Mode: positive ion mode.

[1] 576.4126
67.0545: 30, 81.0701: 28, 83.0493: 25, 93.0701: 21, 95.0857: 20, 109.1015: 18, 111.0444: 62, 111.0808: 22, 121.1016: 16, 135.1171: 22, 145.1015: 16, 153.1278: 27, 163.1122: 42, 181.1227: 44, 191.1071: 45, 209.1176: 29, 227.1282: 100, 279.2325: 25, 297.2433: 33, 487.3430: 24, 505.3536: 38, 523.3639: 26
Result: C30H58NO9+; most likely C30H54O9 as [M+NH4]+. No structure assigned. Observed at 386 s.
Peak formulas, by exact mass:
- m/z 67.0545 C5H7+
- m/z 81.0701 C6H9+
- m/z 83.0493 C5H7O+
- m/z 93.0701 C7H9+
- m/z 95.0857 C7H11+
- m/z 109.1015 C8H13+
- m/z 111.0444 C6H7O2+
- m/z 111.0808 C7H11O+
- m/z 121.1016 C9H13+
- m/z 135.1171 C10H15+
- m/z 145.1015 C11H13+
- m/z 153.1278 C10H17O+
- m/z 163.1122 C11H15O+
- m/z 181.1227 C11H17O2+
- m/z 191.1071 C12H15O2+
- m/z 209.1176 C12H17O3+
- m/z 227.1282 C12H19O4+
- m/z 279.2325 C18H31O2+
- m/z 297.2433 C18H33O3+
- m/z 487.3430 C30H47O5+ (H11NO4 lost)
- m/z 505.3536 C30H49O6+ (H9NO3 lost)
- m/z 523.3639 C30H51O7+ (2 H2O + NH3 lost)

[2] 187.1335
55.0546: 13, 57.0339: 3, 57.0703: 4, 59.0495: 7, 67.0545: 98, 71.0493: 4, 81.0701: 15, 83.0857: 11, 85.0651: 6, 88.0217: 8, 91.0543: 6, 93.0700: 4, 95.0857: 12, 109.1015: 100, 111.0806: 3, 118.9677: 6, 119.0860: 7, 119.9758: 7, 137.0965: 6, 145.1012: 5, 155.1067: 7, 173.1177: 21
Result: C10H19O3+; most likely C10H18O3 as [M+H]+. No structure assigned. Observed at 424 s.
Peak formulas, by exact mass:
- m/z 55.0546 C4H7+
- m/z 59.0495 C3H7O+
- m/z 67.0545 C5H7+
- m/z 71.0493 C4H7O+
- m/z 81.0701 C6H9+
- m/z 83.0857 C6H11+
- m/z 85.0651 C5H9O+
- m/z 91.0543 C7H7+ (C3H12O3 lost)
- m/z 93.0700 C7H9+ (C3H10O3 lost)
- m/z 95.0857 C7H11+ (C3H8O3 lost)
- m/z 109.1015 C8H13+ (C2H6O3 lost)
- m/z 119.0860 C9H11+ (CH8O3 lost)
- m/z 137.0965 C9H13O+ (CH6O2 lost)
- m/z 155.1067 C9H15O2+ (CH4O lost)
- m/z 173.1177 C9H17O3+ (CH2 lost)
Structure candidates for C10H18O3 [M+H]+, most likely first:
- Methyl 9-oxononanoate, COC(=O)CCCCCCCC=O (0.33)
- something else (0.67)

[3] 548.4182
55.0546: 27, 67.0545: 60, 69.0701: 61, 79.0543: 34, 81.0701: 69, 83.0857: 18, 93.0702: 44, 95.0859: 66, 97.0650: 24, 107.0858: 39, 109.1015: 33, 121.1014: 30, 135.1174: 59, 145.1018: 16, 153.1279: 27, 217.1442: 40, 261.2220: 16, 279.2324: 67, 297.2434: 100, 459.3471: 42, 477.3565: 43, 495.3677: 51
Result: C29H58NO8+; most likely C29H54O8 as [M+NH4]+. No structure assigned. Observed at 419 s.
Peak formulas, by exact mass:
- m/z 55.0546 C4H7+
- m/z 67.0545 C5H7+
- m/z 69.0701 C5H9+
- m/z 79.0543 C6H7+
- m/z 81.0701 C6H9+
- m/z 83.0857 C6H11+
- m/z 93.0702 C7H9+
- m/z 95.0859 C7H11+
- m/z 97.0650 C6H9O+
- m/z 107.0858 C8H11+
- m/z 109.1015 C8H13+
- m/z 121.1014 C9H13+
- m/z 135.1174 C10H15+
- m/z 145.1018 C11H13+
- m/z 153.1279 C10H17O+
- m/z 217.1442 C11H21O4+
- m/z 261.2220 C18H29O+
- m/z 279.2324 C18H31O2+
- m/z 297.2434 C18H33O3+
- m/z 459.3471 C29H47O4+ (H11NO4 lost)
- m/z 495.3677 C29H51O6+ (2 H2O + NH3 lost)

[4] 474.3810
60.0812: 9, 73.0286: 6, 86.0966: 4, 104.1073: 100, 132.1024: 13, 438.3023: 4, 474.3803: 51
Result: Best ion formula, uncertain: C26H52NO6+. Observed at 421 s.
Peak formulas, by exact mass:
- m/z 60.0812 C3H10N+
- m/z 73.0286 C3H5O2+
- m/z 86.0966 C5H12N+
- m/z 104.1073 C5H14NO+
- m/z 132.1024 C6H14NO2+
- m/z 474.3803 C26H52NO6+ (precursor)

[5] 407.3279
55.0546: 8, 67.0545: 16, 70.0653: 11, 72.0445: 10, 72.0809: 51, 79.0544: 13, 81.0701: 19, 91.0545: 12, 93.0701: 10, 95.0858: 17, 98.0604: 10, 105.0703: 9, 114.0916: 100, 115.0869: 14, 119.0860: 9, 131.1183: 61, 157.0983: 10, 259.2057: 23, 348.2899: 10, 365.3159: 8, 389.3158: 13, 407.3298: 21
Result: C24H43N2O3+; most likely C24H42N2O3 as [M+H]+. No structure assigned. Observed at 381 s.
Peak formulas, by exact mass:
- m/z 55.0546 C4H7+
- m/z 67.0545 C5H7+
- m/z 70.0653 C4H8N+
- m/z 72.0445 C3H6NO+
- m/z 72.0809 C4H10N+
- m/z 79.0544 C6H7+
- m/z 81.0701 C6H9+
- m/z 91.0545 C7H7+
- m/z 93.0701 C7H9+
- m/z 95.0858 C7H11+
- m/z 98.0604 C5H8NO+
- m/z 105.0703 C8H9+
- m/z 114.0916 C6H12NO+
- m/z 115.0869 C5H11N2O+
- m/z 119.0860 C9H11+
- m/z 131.1183 C6H15N2O+
- m/z 157.0983 C7H13N2O2+
- m/z 259.2057 C18H27O+
- m/z 348.2899 C22H38NO2+ (C2H5NO lost)
- m/z 365.3159 C22H41N2O2+ (C2H2O lost)
- m/z 389.3158 C24H41N2O2+ (H2O lost)
- m/z 407.3298 C24H43N2O3+ (precursor)

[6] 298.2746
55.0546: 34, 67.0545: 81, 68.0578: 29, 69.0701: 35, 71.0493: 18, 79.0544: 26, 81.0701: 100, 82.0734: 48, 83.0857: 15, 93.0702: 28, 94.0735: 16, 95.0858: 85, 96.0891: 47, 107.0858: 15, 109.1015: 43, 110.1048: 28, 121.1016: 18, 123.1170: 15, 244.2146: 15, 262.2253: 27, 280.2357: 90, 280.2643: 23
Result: The ion is C18H36NO2+. Observed at 377 s.
Peak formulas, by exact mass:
- m/z 55.0546 C4H7+
- m/z 67.0545 C5H7+
- m/z 69.0701 C5H9+
- m/z 71.0493 C4H7O+
- m/z 79.0544 C6H7+
- m/z 81.0701 C6H9+
- m/z 83.0857 C6H11+
- m/z 93.0702 C7H9+
- m/z 95.0858 C7H11+
- m/z 107.0858 C8H11+
- m/z 109.1015 C8H13+
- m/z 121.1016 C9H13+
- m/z 123.1170 C9H15+
- m/z 280.2643 C18H34NO+ (H2O lost)

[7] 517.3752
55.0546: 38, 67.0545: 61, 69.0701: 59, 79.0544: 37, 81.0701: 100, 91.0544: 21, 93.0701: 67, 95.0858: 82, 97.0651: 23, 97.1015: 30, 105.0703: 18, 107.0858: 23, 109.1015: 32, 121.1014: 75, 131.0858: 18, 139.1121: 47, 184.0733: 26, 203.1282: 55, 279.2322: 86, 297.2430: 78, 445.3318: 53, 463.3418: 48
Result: C28H53O8+; most likely C28H52O8 as [M+H]+. No structure assigned. Class: Fatty Acyls. Observed at 405 s.
Peak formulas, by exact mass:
- m/z 55.0546 C4H7+
- m/z 67.0545 C5H7+
- m/z 69.0701 C5H9+
- m/z 79.0544 C6H7+
- m/z 81.0701 C6H9+
- m/z 91.0544 C7H7+
- m/z 93.0701 C7H9+
- m/z 95.0858 C7H11+
- m/z 97.0651 C6H9O+
- m/z 97.1015 C7H13+
- m/z 105.0703 C8H9+
- m/z 107.0858 C8H11+
- m/z 109.1015 C8H13+
- m/z 121.1014 C9H13+
- m/z 131.0858 C10H11+
- m/z 139.1121 C9H15O+
- m/z 184.0733 C9H12O4+•
- m/z 203.1282 C10H19O4+
- m/z 279.2322 C18H31O2+
- m/z 297.2430 C18H33O3+
- m/z 445.3318 C28H45O4+ (H8O4 lost)
- m/z 463.3418 C28H47O5+ (3 H2O lost)

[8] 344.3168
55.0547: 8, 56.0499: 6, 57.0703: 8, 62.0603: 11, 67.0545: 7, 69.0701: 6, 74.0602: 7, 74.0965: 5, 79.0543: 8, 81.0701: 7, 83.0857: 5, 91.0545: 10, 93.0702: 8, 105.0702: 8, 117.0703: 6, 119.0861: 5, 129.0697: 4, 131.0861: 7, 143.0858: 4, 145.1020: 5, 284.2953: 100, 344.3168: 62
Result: C20H42NO3+; most likely C20H41NO3 as [M+H]+. No structure assigned. Observed at 405 s.
Peak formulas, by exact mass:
- m/z 55.0547 C4H7+
- m/z 56.0499 C3H6N+
- m/z 57.0703 C4H9+
- m/z 62.0603 C2H8NO+
- m/z 67.0545 C5H7+
- m/z 69.0701 C5H9+
- m/z 74.0602 C3H8NO+
- m/z 74.0965 C4H12N+
- m/z 79.0543 C6H7+
- m/z 81.0701 C6H9+
- m/z 83.0857 C6H11+
- m/z 91.0545 C7H7+
- m/z 93.0702 C7H9+
- m/z 105.0702 C8H9+
- m/z 117.0703 C9H9+
- m/z 119.0861 C9H11+
- m/z 131.0861 C10H11+
- m/z 145.1020 C11H13+
- m/z 284.2953 C18H38NO+ (C2H4O2 lost)
- m/z 344.3168 C20H42NO3+ (precursor)

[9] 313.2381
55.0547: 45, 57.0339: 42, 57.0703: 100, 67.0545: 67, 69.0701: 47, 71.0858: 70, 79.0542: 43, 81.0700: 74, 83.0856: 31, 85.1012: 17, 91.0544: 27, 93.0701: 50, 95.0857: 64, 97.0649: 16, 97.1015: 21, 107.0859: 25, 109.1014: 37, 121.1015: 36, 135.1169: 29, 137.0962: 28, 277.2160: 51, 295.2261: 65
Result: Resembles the [M+H-H2O]+ spectrum of 16-hydroxypalmitic acid (O=C(O)CCCCCCCCCCCCCCCO, m/z 255.2319); the precursor differs by +C2H2O2. 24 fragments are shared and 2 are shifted. That gives C18H33O4+. The scaffold is a hypothesis. Observed at 361 s.
Peak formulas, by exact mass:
- m/z 55.0547 C4H7+
- m/z 57.0339 C3H5O+
- m/z 57.0703 C4H9+
- m/z 67.0545 C5H7+
- m/z 69.0701 C5H9+
- m/z 71.0858 C5H11+
- m/z 79.0542 C6H7+
- m/z 81.0700 C6H9+
- m/z 83.0856 C6H11+
- m/z 85.1012 C6H13+
- m/z 91.0544 C7H7+
- m/z 93.0701 C7H9+
- m/z 95.0857 C7H11+
- m/z 97.0649 C6H9O+
- m/z 97.1015 C7H13+
- m/z 107.0859 C8H11+
- m/z 109.1014 C8H13+
- m/z 121.1015 C9H13+
- m/z 135.1169 C10H15+
- m/z 277.2160 C18H29O2+ (2 H2O lost)

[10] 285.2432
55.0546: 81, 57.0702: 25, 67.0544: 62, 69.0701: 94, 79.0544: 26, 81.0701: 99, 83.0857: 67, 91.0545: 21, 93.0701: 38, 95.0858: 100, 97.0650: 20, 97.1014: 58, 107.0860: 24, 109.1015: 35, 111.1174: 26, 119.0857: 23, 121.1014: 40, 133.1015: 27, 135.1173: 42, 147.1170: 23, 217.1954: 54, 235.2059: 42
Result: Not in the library, but it fragments like Methyl 12-hydroxyoctadecanoate (CCCCCCC(O)CCCCCCCCCCC(=O)OC) offset by -30.0470 = -C2H6. 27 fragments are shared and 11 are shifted. That gives C17H32O3 ([M+H]+). Treat the relationship as a lead only. Observed at 378 s.
Peak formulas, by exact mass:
- m/z 55.0546 C4H7+
- m/z 57.0702 C4H9+
- m/z 67.0544 C5H7+
- m/z 69.0701 C5H9+
- m/z 79.0544 C6H7+
- m/z 81.0701 C6H9+
- m/z 83.0857 C6H11+
- m/z 91.0545 C7H7+
- m/z 93.0701 C7H9+
- m/z 95.0858 C7H11+
- m/z 97.0650 C6H9O+
- m/z 97.1014 C7H13+
- m/z 107.0860 C8H11+
- m/z 109.1015 C8H13+
- m/z 111.1174 C8H15+
- m/z 119.0857 C9H11+
- m/z 121.1014 C9H13+
- m/z 133.1015 C10H13+
- m/z 135.1173 C10H15+
- m/z 147.1170 C11H15+
- m/z 217.1954 C16H25+ (CH8O3 lost)
- m/z 235.2059 C16H27O+ (CH6O2 lost)

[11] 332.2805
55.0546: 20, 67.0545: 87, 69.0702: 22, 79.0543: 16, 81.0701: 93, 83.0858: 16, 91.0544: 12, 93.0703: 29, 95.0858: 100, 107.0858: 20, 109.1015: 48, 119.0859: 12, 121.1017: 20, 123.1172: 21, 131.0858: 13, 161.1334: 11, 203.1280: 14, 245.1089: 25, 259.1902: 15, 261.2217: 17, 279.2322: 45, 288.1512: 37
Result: C18H38NO4+; most likely C18H34O4 as [M+NH4]+. No structure assigned. Class: Fatty Acyls. Observed at 375 s.
Peak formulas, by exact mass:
- m/z 55.0546 C4H7+
- m/z 67.0545 C5H7+
- m/z 69.0702 C5H9+
- m/z 79.0543 C6H7+
- m/z 81.0701 C6H9+
- m/z 83.0858 C6H11+
- m/z 91.0544 C7H7+
- m/z 93.0703 C7H9+
- m/z 95.0858 C7H11+
- m/z 107.0858 C8H11+
- m/z 109.1015 C8H13+
- m/z 119.0859 C9H11+
- m/z 121.1017 C9H13+
- m/z 123.1172 C9H15+
- m/z 131.0858 C10H11+
- m/z 161.1334 C12H17+
- m/z 203.1280 C10H19O4+
- m/z 259.1902 C14H27O4+ (C4H11N lost)
- m/z 261.2217 C18H29O+ (H9NO3 lost)
- m/z 279.2322 C18H31O2+ (2 H2O + NH3 lost)

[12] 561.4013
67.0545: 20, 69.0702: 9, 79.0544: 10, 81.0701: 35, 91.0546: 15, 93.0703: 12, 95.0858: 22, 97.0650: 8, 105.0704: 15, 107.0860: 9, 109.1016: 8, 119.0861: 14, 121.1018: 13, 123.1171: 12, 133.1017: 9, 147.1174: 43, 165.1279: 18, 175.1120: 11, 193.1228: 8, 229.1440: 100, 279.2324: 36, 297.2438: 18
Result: C30H57O9+; most likely C30H56O9 as [M+H]+. No structure assigned. Observed at 378 s.
Peak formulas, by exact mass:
- m/z 67.0545 C5H7+
- m/z 69.0702 C5H9+
- m/z 79.0544 C6H7+
- m/z 81.0701 C6H9+
- m/z 91.0546 C7H7+
- m/z 93.0703 C7H9+
- m/z 95.0858 C7H11+
- m/z 97.0650 C6H9O+
- m/z 105.0704 C8H9+
- m/z 107.0860 C8H11+
- m/z 109.1016 C8H13+
- m/z 119.0861 C9H11+
- m/z 121.1018 C9H13+
- m/z 123.1171 C9H15+
- m/z 133.1017 C10H13+
- m/z 147.1174 C11H15+
- m/z 165.1279 C11H17O+
- m/z 175.1120 C12H15O+
- m/z 193.1228 C12H17O2+
- m/z 229.1440 C12H21O4+
- m/z 279.2324 C18H31O2+
- m/z 297.2438 C18H33O3+

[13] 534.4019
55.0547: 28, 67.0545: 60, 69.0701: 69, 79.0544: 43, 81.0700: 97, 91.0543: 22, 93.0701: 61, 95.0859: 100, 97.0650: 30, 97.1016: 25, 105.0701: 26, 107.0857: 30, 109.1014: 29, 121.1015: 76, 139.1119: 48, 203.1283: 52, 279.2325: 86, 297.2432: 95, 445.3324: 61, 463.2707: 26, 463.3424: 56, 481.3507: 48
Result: C28H56NO8+; most likely C28H52O8 as [M+NH4]+. No structure assigned. Class: Fatty Acyls. Observed at 405 s.
Peak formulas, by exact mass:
- m/z 55.0547 C4H7+
- m/z 67.0545 C5H7+
- m/z 69.0701 C5H9+
- m/z 79.0544 C6H7+
- m/z 81.0700 C6H9+
- m/z 91.0543 C7H7+
- m/z 93.0701 C7H9+
- m/z 95.0859 C7H11+
- m/z 97.0650 C6H9O+
- m/z 97.1016 C7H13+
- m/z 105.0701 C8H9+
- m/z 107.0857 C8H11+
- m/z 109.1014 C8H13+
- m/z 121.1015 C9H13+
- m/z 139.1119 C9H15O+
- m/z 203.1283 C10H19O4+
- m/z 279.2325 C18H31O2+
- m/z 297.2432 C18H33O3+
- m/z 445.3324 C28H45O4+ (H11NO4 lost)
- m/z 463.3424 C28H47O5+ (H9NO3 lost)

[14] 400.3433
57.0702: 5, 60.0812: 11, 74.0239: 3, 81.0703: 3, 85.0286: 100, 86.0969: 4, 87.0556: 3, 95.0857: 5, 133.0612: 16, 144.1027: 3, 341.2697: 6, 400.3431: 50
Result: acylcarnitine; CAR 16:0; C23H45NO4; [M+H]+. Observed at 417 s.
Peak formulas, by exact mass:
- m/z 57.0702 C4H9+
- m/z 60.0812 C3H10N+
- m/z 85.0286 C4H5O2+
- m/z 86.0969 C5H12N+
- m/z 95.0857 C7H11+
- m/z 341.2697 C20H37O4+ (C3H9N lost)
- m/z 400.3431 C23H46NO4+ (precursor)

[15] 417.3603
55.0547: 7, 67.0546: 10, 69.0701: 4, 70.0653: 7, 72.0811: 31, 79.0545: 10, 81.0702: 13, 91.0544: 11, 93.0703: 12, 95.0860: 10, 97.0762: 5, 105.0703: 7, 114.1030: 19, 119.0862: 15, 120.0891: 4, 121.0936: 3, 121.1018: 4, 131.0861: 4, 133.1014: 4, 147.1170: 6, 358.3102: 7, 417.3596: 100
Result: C25H45N4O+; most likely C25H44N4O as [M+H]+. No structure assigned. Observed at 401 s.
Peak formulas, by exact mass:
- m/z 55.0547 C4H7+
- m/z 67.0546 C5H7+
- m/z 69.0701 C5H9+
- m/z 70.0653 C4H8N+
- m/z 72.0811 C4H10N+
- m/z 79.0545 C6H7+
- m/z 81.0702 C6H9+
- m/z 91.0544 C7H7+
- m/z 93.0703 C7H9+
- m/z 95.0860 C7H11+
- m/z 97.0762 C5H9N2+
- m/z 105.0703 C8H9+
- m/z 114.1030 C5H12N3+
- m/z 119.0862 C9H11+
- m/z 121.1018 C9H13+
- m/z 131.0861 C10H11+
- m/z 133.1014 C10H13+
- m/z 147.1170 C11H15+
- m/z 417.3596 C25H45N4O+ (precursor)

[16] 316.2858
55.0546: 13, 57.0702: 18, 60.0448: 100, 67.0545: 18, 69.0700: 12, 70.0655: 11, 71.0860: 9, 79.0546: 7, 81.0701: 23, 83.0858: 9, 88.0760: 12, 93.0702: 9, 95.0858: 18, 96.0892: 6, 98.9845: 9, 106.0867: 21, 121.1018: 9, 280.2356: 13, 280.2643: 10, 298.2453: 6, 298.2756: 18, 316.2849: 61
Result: C18H38NO3+; most likely C18H37NO3 as [M+H]+. No structure assigned. Observed at 374 s.
Peak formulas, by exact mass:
- m/z 55.0546 C4H7+
- m/z 57.0702 C4H9+
- m/z 60.0448 C2H6NO+
- m/z 67.0545 C5H7+
- m/z 69.0700 C5H9+
- m/z 70.0655 C4H8N+
- m/z 71.0860 C5H11+
- m/z 79.0546 C6H7+
- m/z 81.0701 C6H9+
- m/z 83.0858 C6H11+
- m/z 88.0760 C4H10NO+
- m/z 93.0702 C7H9+
- m/z 95.0858 C7H11+
- m/z 106.0867 C4H12NO2+
- m/z 121.1018 C9H13+
- m/z 280.2643 C18H34NO+ (2 H2O lost)
- m/z 298.2756 C18H36NO2+ (H2O lost)
- m/z 316.2849 C18H38NO3+ (precursor)

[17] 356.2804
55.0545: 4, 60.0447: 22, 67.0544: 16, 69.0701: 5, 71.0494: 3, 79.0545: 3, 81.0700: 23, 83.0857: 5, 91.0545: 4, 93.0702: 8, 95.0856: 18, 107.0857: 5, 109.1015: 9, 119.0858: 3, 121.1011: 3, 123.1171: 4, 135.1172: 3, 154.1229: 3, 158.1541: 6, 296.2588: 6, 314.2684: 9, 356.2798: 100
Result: The ion is C20H38NO4+. Observed at 376 s.
Peak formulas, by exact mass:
- m/z 55.0545 C4H7+
- m/z 60.0447 C2H6NO+
- m/z 67.0544 C5H7+
- m/z 69.0701 C5H9+
- m/z 71.0494 C4H7O+
- m/z 79.0545 C6H7+
- m/z 81.0700 C6H9+
- m/z 83.0857 C6H11+
- m/z 91.0545 C7H7+
- m/z 93.0702 C7H9+
- m/z 95.0856 C7H11+
- m/z 107.0857 C8H11+
- m/z 109.1015 C8H13+
- m/z 119.0858 C9H11+
- m/z 121.1011 C9H13+
- m/z 123.1171 C9H15+
- m/z 135.1172 C10H15+
- m/z 154.1229 C9H16NO+
- m/z 158.1541 C9H20NO+
- m/z 296.2588 C18H34NO2+ (C2H4O2 lost)
- m/z 314.2684 C18H36NO3+ (C2H2O lost)
- m/z 356.2798 C20H38NO4+ (precursor)

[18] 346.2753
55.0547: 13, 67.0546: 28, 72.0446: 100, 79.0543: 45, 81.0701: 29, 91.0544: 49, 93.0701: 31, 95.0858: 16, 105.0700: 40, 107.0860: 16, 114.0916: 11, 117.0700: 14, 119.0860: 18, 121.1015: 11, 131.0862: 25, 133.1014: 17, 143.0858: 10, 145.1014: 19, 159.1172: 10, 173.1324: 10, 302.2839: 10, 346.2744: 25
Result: The ion is C22H36NO2+. Observed at 415 s.
Peak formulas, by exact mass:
- m/z 55.0547 C4H7+
- m/z 67.0546 C5H7+
- m/z 72.0446 C3H6NO+
- m/z 79.0543 C6H7+
- m/z 81.0701 C6H9+
- m/z 91.0544 C7H7+
- m/z 93.0701 C7H9+
- m/z 95.0858 C7H11+
- m/z 105.0700 C8H9+
- m/z 107.0860 C8H11+
- m/z 114.0916 C6H12NO+
- m/z 117.0700 C9H9+
- m/z 119.0860 C9H11+
- m/z 121.1015 C9H13+
- m/z 131.0862 C10H11+
- m/z 133.1014 C10H13+
- m/z 143.0858 C11H11+
- m/z 145.1014 C11H13+
- m/z 159.1172 C12H15+
- m/z 173.1324 C13H17+
- m/z 302.2839 C21H36N+ (CO2 lost)
- m/z 346.2744 C22H36NO2+ (precursor)

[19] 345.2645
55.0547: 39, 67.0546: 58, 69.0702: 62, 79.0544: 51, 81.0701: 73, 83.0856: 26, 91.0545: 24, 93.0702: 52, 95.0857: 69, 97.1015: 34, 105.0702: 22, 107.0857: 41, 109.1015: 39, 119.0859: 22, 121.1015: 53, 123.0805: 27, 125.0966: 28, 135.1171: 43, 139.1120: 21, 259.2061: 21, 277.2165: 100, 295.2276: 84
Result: C19H37O5+; most likely C19H36O5 as [M+H]+. No structure assigned. Class: Fatty Acyls. Observed at 379 s.
Peak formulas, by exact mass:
- m/z 55.0547 C4H7+
- m/z 67.0546 C5H7+
- m/z 69.0702 C5H9+
- m/z 79.0544 C6H7+
- m/z 81.0701 C6H9+
- m/z 83.0856 C6H11+
- m/z 91.0545 C7H7+
- m/z 93.0702 C7H9+
- m/z 95.0857 C7H11+
- m/z 97.1015 C7H13+
- m/z 105.0702 C8H9+
- m/z 107.0857 C8H11+
- m/z 109.1015 C8H13+
- m/z 119.0859 C9H11+
- m/z 121.1015 C9H13+
- m/z 123.0805 C8H11O+
- m/z 125.0966 C8H13O+
- m/z 135.1171 C10H15+
- m/z 139.1120 C9H15O+
- m/z 259.2061 C18H27O+ (CH10O4 lost)
- m/z 277.2165 C18H29O2+ (CH8O3 lost)
- m/z 295.2276 C18H31O3+ (CH6O2 lost)

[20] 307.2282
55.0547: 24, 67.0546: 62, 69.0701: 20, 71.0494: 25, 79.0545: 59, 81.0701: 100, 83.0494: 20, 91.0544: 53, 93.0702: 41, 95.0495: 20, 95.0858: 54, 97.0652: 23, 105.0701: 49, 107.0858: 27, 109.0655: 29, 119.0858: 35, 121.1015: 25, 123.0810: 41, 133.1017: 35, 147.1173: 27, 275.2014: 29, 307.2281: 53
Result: C19H31O3+; most likely C19H30O3 as [M+H]+. No structure assigned. Observed at 403 s.
Peak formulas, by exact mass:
- m/z 55.0547 C4H7+
- m/z 67.0546 C5H7+
- m/z 69.0701 C5H9+
- m/z 71.0494 C4H7O+
- m/z 79.0545 C6H7+
- m/z 81.0701 C6H9+
- m/z 83.0494 C5H7O+
- m/z 91.0544 C7H7+
- m/z 93.0702 C7H9+
- m/z 95.0495 C6H7O+
- m/z 95.0858 C7H11+
- m/z 97.0652 C6H9O+
- m/z 105.0701 C8H9+
- m/z 107.0858 C8H11+
- m/z 109.0655 C7H9O+
- m/z 119.0858 C9H11+
- m/z 121.1015 C9H13+
- m/z 123.0810 C8H11O+
- m/z 133.1017 C10H13+
- m/z 147.1173 C11H15+
- m/z 275.2014 C18H27O2+ (CH4O lost)
- m/z 307.2281 C19H31O3+ (precursor)

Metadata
Species: Mus musculus
Acquired on: Q Exactive
Study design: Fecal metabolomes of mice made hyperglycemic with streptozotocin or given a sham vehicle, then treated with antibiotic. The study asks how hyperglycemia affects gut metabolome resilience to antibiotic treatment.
Strain: C57BL/6J
Method: Q Exactive
Material: feces
Study: Hyperglycemic Gut Antibiotic Resilience
MassIVE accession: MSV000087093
